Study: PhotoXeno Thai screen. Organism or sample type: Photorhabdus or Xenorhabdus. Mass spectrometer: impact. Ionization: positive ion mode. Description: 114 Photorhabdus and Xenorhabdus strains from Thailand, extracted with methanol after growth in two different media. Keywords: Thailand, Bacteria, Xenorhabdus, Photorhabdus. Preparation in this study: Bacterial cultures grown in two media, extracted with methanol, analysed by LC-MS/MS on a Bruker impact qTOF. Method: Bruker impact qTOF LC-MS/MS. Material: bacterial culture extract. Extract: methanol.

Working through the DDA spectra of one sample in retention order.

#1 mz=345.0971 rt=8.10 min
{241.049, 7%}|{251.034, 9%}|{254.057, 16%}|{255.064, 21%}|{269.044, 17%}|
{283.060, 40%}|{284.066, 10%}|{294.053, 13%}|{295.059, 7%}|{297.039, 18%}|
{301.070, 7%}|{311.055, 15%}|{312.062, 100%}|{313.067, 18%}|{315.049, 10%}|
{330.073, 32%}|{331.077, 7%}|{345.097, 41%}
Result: Ion C18H17O7+, likely [M+H]+ of C18H16O7; structure open. Confidence 0.99.
Peak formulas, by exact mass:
- 241.049: C14H9O4+ (loss of C4H8O3)
- 255.064: C15H11O4+ (loss of C3H6O3)
- 269.044: C15H9O5+ (loss of C3H8O2)
- 283.060: C16H11O5+ (loss of C2H6O2)
- 295.059: C17H11O5+ (loss of CH6O2)
- 297.039: C16H9O6+ (loss of C2H8O)
- 301.070: C16H13O6+ (loss of C2H4O)
- 311.055: C17H11O6+ (loss of CH6O)
- 315.049: C16H11O7+ (loss of C2H6)
- 345.097: C18H17O7+ (precursor)

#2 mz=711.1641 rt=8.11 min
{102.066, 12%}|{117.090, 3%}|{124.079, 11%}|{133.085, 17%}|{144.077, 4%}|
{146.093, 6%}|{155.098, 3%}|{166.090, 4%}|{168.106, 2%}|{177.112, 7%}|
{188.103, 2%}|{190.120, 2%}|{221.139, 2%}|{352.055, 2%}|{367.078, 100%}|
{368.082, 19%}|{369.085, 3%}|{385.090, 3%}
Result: Ion formula C36H32NaO14+; adduct and structure open. Confidence 0.98.
Peak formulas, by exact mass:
- 133.085: C6H13O3+
- 177.112: C8H17O4+

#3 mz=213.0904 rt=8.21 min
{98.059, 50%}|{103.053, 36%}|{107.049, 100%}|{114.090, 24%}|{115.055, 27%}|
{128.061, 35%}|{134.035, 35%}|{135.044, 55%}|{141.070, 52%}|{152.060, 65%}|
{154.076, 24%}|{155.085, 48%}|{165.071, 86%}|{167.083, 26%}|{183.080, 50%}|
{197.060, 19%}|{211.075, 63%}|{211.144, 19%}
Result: Ion formula C14H13O2+; adduct and structure open. Confidence 1.00.
Peak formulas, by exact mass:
- 103.053: C8H7+ (loss of C6H6O2)
- 107.049: C7H7O+ (loss of C7H6O)
- 115.055: C9H7+ (loss of C5H6O2)
- 135.044: C8H7O2+ (loss of C6H6)
- 141.070: C11H9+ (loss of C3H4O2)
- 155.085: C12H11+ (loss of C2H2O2)
- 165.071: C13H9+ (loss of CH4O2)
- 167.083: C13H11+ (loss of CH2O2)
- 183.080: C13H11O+ (loss of CH2O)
- 197.060: C13H9O2+ (loss of CH4)

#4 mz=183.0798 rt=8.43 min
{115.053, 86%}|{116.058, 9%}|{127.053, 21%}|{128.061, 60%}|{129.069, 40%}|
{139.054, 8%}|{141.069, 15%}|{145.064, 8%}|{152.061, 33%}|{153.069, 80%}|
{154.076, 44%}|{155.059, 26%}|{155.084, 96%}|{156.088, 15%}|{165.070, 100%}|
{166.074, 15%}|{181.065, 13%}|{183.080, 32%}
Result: Ion formula C13H11O+; adduct and structure open. Confidence 0.99.
Peak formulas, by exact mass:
- 115.053: C9H7+ (loss of C4H4O)
- 127.053: C10H7+ (loss of C3H4O)
- 129.069: C10H9+ (loss of C3H2O)
- 139.054: C11H7+ (loss of C2H4O)
- 141.069: C11H9+ (loss of C2H2O)
- 145.064: C10H9O+ (loss of C3H2)
- 153.069: C12H9+ (loss of CH2O)
- 155.084: C12H11+ (loss of CO)
- 165.070: C13H9+ (loss of H2O)
- 183.080: C13H11O+ (precursor)

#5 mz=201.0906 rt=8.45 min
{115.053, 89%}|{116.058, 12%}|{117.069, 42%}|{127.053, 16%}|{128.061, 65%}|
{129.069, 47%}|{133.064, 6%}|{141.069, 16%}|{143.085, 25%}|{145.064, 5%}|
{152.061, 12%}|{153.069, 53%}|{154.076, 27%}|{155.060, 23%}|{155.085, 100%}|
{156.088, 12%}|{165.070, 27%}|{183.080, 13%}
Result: Ion formula C13H13O2+; adduct and structure open. Confidence 0.93.
Peak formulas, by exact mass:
- 115.053: C9H7+ (loss of C4H6O2)
- 117.069: C9H9+ (loss of C4H4O2)
- 127.053: C10H7+ (loss of C3H6O2)
- 129.069: C10H9+ (loss of C3H4O2)
- 133.064: C9H9O+ (loss of C4H4O)
- 141.069: C11H9+ (loss of C2H4O2)
- 143.085: C11H11+ (loss of C2H2O2)
- 145.064: C10H9O+ (loss of C3H4O)
- 153.069: C12H9+ (loss of CH4O2)
- 155.085: C12H11+ (loss of CH2O2)
- 165.070: C13H9+ (loss of 2 H2O)
- 183.080: C13H11O+ (loss of H2O)

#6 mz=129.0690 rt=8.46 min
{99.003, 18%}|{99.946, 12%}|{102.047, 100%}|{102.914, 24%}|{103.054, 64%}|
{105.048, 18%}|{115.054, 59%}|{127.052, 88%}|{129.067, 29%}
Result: Ion formula C10H9+; adduct and structure open. Confidence 1.00.
Peak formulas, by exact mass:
- 103.054: C8H7+ (loss of C2H2)
- 115.054: C9H7+ (loss of CH2)

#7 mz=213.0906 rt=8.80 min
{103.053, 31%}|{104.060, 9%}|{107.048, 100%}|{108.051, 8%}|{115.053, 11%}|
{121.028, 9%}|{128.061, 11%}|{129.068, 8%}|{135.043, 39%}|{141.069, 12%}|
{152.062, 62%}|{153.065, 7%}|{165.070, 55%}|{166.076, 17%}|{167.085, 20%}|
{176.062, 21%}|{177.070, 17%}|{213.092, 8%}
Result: Ion formula C14H13O2+; adduct and structure open. Confidence 1.00.
Peak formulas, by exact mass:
- 103.053: C8H7+ (loss of C6H6O2)
- 107.048: C7H7O+ (loss of C7H6O)
- 115.053: C9H7+ (loss of C5H6O2)
- 121.028: C7H5O2+ (loss of C7H8)
- 129.068: C10H9+ (loss of C4H4O2)
- 135.043: C8H7O2+ (loss of C6H6)
- 141.069: C11H9+ (loss of C3H4O2)
- 165.070: C13H9+ (loss of CH4O2)
- 167.085: C13H11+ (loss of CH2O2)
- 177.070: C14H9+ (loss of 2 H2O)
- 213.092: C14H13O2+ (precursor)

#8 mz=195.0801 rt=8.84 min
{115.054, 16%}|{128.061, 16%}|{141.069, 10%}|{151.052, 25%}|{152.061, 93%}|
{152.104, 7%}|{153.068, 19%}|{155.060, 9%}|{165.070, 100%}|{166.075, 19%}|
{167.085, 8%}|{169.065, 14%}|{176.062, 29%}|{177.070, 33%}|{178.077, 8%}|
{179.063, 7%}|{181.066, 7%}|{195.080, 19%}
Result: Ion formula C14H11O+; adduct and structure open. Confidence 1.00.
Peak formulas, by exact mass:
- 115.054: C9H7+ (loss of C5H4O)
- 141.069: C11H9+ (loss of C3H2O)
- 151.052: C12H7+ (loss of C2H4O)
- 153.068: C12H9+ (loss of C2H2O)
- 165.070: C13H9+ (loss of CH2O)
- 167.085: C13H11+ (loss of CO)
- 169.065: C12H9O+ (loss of C2H2)
- 177.070: C14H9+ (loss of H2O)
- 195.080: C14H11O+ (precursor)

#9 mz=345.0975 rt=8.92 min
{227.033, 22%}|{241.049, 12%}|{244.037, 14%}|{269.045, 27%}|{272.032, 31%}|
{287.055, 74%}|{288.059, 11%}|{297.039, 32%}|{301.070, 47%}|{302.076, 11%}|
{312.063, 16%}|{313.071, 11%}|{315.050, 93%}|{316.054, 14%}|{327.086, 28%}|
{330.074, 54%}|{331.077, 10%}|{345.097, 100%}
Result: Ion C18H17O7+, likely [M+H]+ of C18H16O7; structure open. Confidence 0.99.
Peak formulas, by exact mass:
- 227.033: C13H7O4+ (loss of C5H10O3)
- 241.049: C14H9O4+ (loss of C4H8O3)
- 269.045: C15H9O5+ (loss of C3H8O2)
- 287.055: C15H11O6+ (loss of C3H6O)
- 297.039: C16H9O6+ (loss of C2H8O)
- 301.070: C16H13O6+ (loss of C2H4O)
- 313.071: C17H13O6+ (loss of CH4O)
- 315.050: C16H11O7+ (loss of C2H6)
- 327.086: C18H15O6+ (loss of H2O)
- 345.097: C18H17O7+ (precursor)

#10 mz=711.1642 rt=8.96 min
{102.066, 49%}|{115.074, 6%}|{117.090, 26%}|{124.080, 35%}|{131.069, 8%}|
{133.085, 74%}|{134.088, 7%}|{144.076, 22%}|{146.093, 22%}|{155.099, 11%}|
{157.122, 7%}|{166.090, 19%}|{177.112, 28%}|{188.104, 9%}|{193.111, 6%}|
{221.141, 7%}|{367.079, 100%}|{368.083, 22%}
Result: Ion formula C36H32NaO14+; adduct and structure open. Confidence 0.98.
Peak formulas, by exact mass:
- 115.074: C6H11O2+
- 117.090: C6H13O2+
- 131.069: C6H11O3+
- 133.085: C6H13O3+
- 157.122: C9H17O2+
- 177.112: C8H17O4+

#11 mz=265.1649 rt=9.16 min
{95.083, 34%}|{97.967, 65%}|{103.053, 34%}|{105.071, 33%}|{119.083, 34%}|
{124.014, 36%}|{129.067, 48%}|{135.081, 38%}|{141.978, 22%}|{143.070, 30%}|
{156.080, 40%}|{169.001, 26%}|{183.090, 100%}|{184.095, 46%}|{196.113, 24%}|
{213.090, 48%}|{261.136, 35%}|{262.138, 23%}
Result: No annotation.

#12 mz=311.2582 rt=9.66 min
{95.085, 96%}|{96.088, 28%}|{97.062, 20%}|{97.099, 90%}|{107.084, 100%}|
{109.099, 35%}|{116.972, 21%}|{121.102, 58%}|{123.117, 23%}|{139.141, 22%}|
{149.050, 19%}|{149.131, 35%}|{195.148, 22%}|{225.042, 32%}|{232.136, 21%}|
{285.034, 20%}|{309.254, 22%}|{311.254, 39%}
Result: Ion formula C19H35O3+; adduct and structure open. May be an in-source fragment. Confidence 0.95.
Peak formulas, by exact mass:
- 95.085: C7H11+
- 97.062: C6H9O+
- 97.099: C7H13+
- 107.084: C8H11+
- 109.099: C8H13+
- 121.102: C9H13+ (loss of C10H22O3)
- 123.117: C9H15+ (loss of C10H20O3)
- 149.131: C11H17+ (loss of C8H18O3)
- 311.254: C19H35O3+ (precursor)

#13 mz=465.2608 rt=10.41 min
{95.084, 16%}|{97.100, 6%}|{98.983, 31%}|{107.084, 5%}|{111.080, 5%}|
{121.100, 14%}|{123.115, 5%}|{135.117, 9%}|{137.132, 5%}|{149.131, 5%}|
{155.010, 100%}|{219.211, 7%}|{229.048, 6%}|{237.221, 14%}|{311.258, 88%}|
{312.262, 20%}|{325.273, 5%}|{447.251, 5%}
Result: Ion formula C22H42O8P+; adduct and structure open. Likely class: Glycerophospholipids. Confidence 0.91.
Peak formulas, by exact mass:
- 95.084: C7H11+
- 97.100: C7H13+
- 98.983: H4O4P+
- 107.084: C8H11+
- 111.080: C7H11O+
- 121.100: C9H13+
- 123.115: C9H15+
- 135.117: C10H15+
- 137.132: C10H17+
- 149.131: C11H17+
- 155.010: C3H8O5P+
- 219.211: C16H27+
- 237.221: C16H29O+
- 311.258: C19H35O3+ (loss of C3H7O5P)
- 325.273: C20H37O3+ (loss of C2H5O5P)
- 447.251: C22H40O7P+ (loss of H2O)

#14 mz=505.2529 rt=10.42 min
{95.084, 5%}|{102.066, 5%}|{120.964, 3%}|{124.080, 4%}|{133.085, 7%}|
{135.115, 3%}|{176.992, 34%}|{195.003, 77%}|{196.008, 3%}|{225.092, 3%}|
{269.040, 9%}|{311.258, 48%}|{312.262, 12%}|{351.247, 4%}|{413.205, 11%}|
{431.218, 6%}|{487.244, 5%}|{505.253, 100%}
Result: [M+Na]+ of LPG 16:1, C22H43O9P. Confidence 0.95.
Peak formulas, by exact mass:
- 133.085: C6H13O3+
- 311.258: C19H35O3+ (loss of C3H8NaO6P)
- 487.244: C22H41NaO8P+ (loss of H2O)
- 505.253: C22H43NaO9P+ (precursor)

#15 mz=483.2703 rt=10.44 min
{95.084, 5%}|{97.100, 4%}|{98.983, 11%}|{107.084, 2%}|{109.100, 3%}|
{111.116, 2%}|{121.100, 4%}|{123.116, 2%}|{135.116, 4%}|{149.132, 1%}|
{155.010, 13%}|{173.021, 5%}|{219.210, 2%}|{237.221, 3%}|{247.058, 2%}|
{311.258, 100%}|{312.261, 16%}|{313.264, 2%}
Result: Ion C22H44O9P+, likely [M+H]+ of C22H43O9P; structure open. Likely class: Glycerophospholipids. Confidence 0.96.
Peak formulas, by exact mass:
- 95.084: C7H11+
- 97.100: C7H13+
- 98.983: H4O4P+
- 155.010: C3H8O5P+
- 311.258: C19H35O3+ (loss of C3H9O6P)

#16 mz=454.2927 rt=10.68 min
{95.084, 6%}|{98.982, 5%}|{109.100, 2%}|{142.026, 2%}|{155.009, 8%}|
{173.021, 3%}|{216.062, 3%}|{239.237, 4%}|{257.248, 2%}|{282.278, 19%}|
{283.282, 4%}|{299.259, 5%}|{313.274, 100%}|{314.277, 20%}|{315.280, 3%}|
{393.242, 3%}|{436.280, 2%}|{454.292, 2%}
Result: [M+H]+ of C21H44NO7P. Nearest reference: LPE 16:0; the fit is partial.
Peak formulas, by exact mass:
- 95.084: C7H11+
- 109.100: C8H13+
- 142.026: C2H9NO4P+
- 155.009: C3H8O5P+
- 239.237: C16H31O+
- 257.248: C16H33O2+ (loss of C5H12NO5P)
- 282.278: C18H36NO+ (loss of C3H9O6P)
- 313.274: C19H37O3+ (loss of C2H8NO4P)
- 393.242: C19H38O6P+ (loss of C2H7NO)
- 454.292: C21H45NO7P+ (precursor)

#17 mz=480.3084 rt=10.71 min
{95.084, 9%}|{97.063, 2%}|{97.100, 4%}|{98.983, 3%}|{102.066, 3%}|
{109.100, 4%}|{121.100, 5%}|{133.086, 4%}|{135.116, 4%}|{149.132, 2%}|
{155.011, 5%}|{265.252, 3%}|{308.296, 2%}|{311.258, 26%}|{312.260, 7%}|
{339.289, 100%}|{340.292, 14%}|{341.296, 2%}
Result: C23H46NO7P, [M+H]+: LPE 18:1 or an isomer (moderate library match). The chain is known only by its carbons and double bonds. Class: lysophosphatidylethanolamine.
Peak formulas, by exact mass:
- 95.084: C7H11+
- 97.100: C7H13+
- 98.983: H4O4P+
- 109.100: C8H13+
- 121.100: C9H13+
- 135.116: C10H15+
- 265.252: C18H33O+
- 308.296: C20H38NO+ (loss of C3H9O6P)
- 339.289: C21H39O3+ (loss of C2H8NO4P)

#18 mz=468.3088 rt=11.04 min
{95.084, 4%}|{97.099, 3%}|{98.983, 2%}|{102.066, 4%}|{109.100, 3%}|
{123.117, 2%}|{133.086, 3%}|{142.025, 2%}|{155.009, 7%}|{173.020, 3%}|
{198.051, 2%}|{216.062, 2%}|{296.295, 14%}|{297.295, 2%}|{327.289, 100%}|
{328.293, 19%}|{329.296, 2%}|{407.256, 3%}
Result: Lipid LPE 17:0 (C22H46NO7P, [M+H]+), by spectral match. Belongs to lysophosphatidylethanolamine.
Peak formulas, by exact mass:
- 95.084: C7H11+
- 97.099: C7H13+
- 109.100: C8H13+
- 123.117: C9H15+
- 133.086: C6H13O3+
- 155.009: C3H8O5P+
- 198.051: C5H13NO5P+
- 296.295: C19H38NO+ (loss of C3H9O6P)
- 327.289: C20H39O3+ (loss of C2H8NO4P)
- 407.256: C20H40O6P+ (loss of C2H7NO)

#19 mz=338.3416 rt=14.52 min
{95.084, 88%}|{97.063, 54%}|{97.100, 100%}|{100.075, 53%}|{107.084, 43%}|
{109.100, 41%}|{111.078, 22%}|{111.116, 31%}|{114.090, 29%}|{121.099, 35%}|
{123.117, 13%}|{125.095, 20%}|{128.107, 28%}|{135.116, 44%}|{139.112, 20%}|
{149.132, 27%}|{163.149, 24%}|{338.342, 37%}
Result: C22H43NO, [M+H]+: FA 22:1 amide or an isomer (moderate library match). Compound class: fatty acid amide.
Peak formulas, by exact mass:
- 95.084: C7H11+
- 97.100: C7H13+
- 100.075: C5H10NO+
- 107.084: C8H11+
- 109.100: C8H13+
- 111.116: C8H15+
- 114.090: C6H12NO+
- 121.099: C9H13+
- 123.117: C9H15+
- 125.095: C8H13O+
- 128.107: C7H14NO+
- 135.116: C10H15+
- 139.112: C9H15O+ (loss of C13H29N)
- 149.132: C11H17+ (loss of C11H27NO)
- 163.149: C12H19+ (loss of C10H25NO)
- 338.342: C22H44NO+ (precursor)
